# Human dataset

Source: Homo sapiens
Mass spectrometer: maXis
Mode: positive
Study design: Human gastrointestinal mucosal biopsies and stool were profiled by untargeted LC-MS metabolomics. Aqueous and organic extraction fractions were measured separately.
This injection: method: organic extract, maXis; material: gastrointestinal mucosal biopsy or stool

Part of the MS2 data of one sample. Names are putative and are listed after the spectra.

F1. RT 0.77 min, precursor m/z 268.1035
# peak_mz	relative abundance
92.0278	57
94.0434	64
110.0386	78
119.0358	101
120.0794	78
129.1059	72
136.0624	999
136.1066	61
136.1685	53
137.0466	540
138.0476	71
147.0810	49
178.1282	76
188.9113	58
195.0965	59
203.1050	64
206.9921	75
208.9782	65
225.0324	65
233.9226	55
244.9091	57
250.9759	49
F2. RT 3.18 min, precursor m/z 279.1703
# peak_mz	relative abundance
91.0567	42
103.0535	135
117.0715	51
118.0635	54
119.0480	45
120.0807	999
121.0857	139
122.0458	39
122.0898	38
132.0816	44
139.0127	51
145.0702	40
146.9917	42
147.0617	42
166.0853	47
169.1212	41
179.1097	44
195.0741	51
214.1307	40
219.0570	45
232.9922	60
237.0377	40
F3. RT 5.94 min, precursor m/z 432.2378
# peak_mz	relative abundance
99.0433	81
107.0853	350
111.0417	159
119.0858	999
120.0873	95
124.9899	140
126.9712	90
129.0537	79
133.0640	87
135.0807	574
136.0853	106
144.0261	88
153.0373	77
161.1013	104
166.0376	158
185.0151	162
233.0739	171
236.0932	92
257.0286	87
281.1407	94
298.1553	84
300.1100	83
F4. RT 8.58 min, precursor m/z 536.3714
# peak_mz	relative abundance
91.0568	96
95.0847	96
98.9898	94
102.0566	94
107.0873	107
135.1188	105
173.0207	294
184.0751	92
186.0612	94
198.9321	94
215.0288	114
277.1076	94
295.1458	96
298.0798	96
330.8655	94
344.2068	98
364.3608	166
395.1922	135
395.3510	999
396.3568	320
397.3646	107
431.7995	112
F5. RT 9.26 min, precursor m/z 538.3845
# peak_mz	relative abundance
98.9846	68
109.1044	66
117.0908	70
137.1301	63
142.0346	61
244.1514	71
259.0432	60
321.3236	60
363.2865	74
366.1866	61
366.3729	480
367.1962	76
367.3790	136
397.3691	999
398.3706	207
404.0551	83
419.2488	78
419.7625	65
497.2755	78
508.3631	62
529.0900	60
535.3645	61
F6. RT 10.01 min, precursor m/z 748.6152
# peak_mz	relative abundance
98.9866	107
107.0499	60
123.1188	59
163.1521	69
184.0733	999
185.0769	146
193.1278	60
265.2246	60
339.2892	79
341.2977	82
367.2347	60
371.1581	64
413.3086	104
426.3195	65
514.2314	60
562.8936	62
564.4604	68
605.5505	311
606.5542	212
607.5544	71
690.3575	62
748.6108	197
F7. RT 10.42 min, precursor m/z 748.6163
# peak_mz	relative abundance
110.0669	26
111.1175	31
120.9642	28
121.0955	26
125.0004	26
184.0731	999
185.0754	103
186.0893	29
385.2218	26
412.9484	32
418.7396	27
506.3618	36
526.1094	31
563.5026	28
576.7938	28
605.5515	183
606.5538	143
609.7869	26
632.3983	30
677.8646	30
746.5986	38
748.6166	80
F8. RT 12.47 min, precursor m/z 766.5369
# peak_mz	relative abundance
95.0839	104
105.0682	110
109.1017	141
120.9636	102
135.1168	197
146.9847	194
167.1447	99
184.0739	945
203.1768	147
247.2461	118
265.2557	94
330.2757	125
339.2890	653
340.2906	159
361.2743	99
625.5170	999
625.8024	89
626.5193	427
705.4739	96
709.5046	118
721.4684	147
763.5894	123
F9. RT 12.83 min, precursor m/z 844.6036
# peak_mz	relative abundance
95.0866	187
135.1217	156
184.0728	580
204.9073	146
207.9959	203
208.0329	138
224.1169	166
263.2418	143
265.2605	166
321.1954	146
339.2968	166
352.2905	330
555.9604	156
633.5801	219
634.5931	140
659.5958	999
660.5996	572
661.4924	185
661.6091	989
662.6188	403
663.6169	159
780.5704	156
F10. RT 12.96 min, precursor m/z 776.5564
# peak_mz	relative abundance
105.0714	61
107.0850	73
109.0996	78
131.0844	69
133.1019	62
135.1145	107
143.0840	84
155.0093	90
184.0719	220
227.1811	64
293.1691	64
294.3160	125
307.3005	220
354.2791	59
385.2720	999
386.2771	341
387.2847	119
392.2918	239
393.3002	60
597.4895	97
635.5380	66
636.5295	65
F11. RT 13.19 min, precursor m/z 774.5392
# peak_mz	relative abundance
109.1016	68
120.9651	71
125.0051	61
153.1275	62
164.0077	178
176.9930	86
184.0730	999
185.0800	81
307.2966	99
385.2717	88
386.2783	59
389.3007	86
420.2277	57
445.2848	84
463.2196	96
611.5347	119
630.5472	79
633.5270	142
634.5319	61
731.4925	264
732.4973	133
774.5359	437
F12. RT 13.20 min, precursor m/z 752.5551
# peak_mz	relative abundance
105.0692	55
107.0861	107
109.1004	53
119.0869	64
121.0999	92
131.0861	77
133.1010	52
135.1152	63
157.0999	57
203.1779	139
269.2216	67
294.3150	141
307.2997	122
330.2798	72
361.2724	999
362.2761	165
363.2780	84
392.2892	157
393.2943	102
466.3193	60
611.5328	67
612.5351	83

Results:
F1 (268.1035): Likely formula C10H13N5O4 ([M+H]+, ion C10H14N5O4+). Likely class: Purine nucleosides.
Peaks:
  119.0358: C5H3N4+
  120.0794: C8H10N+
  136.0624: C5H6N5+
Candidates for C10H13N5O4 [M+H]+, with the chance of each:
  Adenosine, Nc1ncnc2c1ncn2C1OC(CO)C(O)C1O 30%
  other 70%
F2 (279.1703): Likely formula C15H22N2O3 ([M+H]+, ion C15H23N2O3+). Likely class: Carboxylic acids and derivatives.
Peaks:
  103.0535: C8H7+
  118.0635: C8H8N+
  119.0480: C8H7O+
  120.0807: C8H10N+
  132.0816: C9H10N+
  139.0127: C5H3N2O3+
  166.0853: C9H12NO2+
  169.1212: C10H17O2+
F3 (432.2378): Ion formula C24H34NO6+; adduct and structure open.
Peaks:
  99.0433: C5H7O2+
  107.0853: C8H11+
  119.0858: C9H11+
  129.0537: C6H9O3+
  133.0640: C9H9O+
  135.0807: C9H11O+
F4 (536.3714): Tentative composition C27H55NO7P+.
Peaks:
  95.0847: C7H11+
  173.0207: C3H10O6P+
  395.3510: C25H47O3+
  397.3646: C25H49O3+
F5 (538.3845): lysophosphatidylethanolamine; LPE 22:0; C27H56NO7P; [M+H]+.
Peaks:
  98.9846: H4O4P+
  117.0908: C6H13O2+
  366.3729: C24H48NO+
  397.3691: C25H49O3+
F6 (748.6152): Level 3: PC O-34:0 | C42H86NO7P | [M+H]+.
Peaks:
  107.0499: C7H7O+
  339.2892: C21H39O3+
  605.5505: C39H73O4+
  606.5542: C35H77NO4P+
  748.6108: precursor
F7 (748.6163): Lipid: PC O-34:0 (C42H86NO7P, [M+H]+).
Peaks:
  605.5515: C39H73O4+
  606.5538: C35H77NO4P+
  748.6166: precursor
F8 (766.5369): Ion formula C43H77NO8P+; adduct and structure open. Likely class: Glycerophospholipids.
Peaks:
  95.0839: C7H11+
  105.0682: C8H9+
  109.1017: C8H13+
  135.1168: C10H15+
  146.9847: C4H4O4P+
  339.2890: C21H39O3+
  361.2743: C23H37O3+
  625.5170: C41H69O4+
F9 (844.6036): [M+H]+ of PS 40:2, C46H86NO10P (rule-based lipid annotation).
Peaks:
  95.0866: C7H11+
  633.5801: C41H77O4+
  659.5958: C43H79O4+
  660.5996: C39H83NO4P+
  661.6091: C43H81O4+
  780.5704: C41H83NO10P+ (loss of C5H4)
F10 (776.5564): Ion formula C45H79NO7P+; adduct and structure open. Likely class: Glycerophospholipids.
Peaks:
  107.0850: C8H11+
  109.0996: C8H13+
  131.0844: C10H11+
  133.1019: C10H13+
  143.0840: C11H11+
  155.0093: C3H8O5P+
  294.3160: C20H40N+
  307.3005: C21H39O+
  354.2791: C24H36NO+
  393.3002: C24H41O4+
  635.5380: C43H71O3+
F11 (774.5392): Ion formula C43H78NNaO7P+; adduct and structure open. Likely class: Glycerophospholipids. This ion alone may not settle the call.
Peaks:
  109.1016: C8H13+
  153.1275: C10H17O+
  164.0077: C2H8NNaO4P+
  185.0800: C9H13O4+
  463.2196: C23H37NaO6P+
  630.5472: C40H72NO4+
  731.4925: C41H73NaO7P+ (loss of C2H5N)
  732.4973: C40H72NNaO7P+ (loss of C3H6)
  774.5359: precursor
F12 (752.5551): Likely formula C43H78NO7P ([M+H]+, ion C43H79NO7P+).
Peaks:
  105.0692: C8H9+
  107.0861: C8H11+
  109.1004: C8H13+
  121.0999: C9H13+
  131.0861: C10H11+
  133.1010: C10H13+
  135.1152: C10H15+
  157.0999: C12H13+
  203.1779: C15H23+
  294.3150: C20H40N+
  307.2997: C21H39O+
  330.2798: C22H36NO+
  361.2724: C23H37O3+
  392.2892: C20H43NO4P+
  612.5351: C40H70NO3+
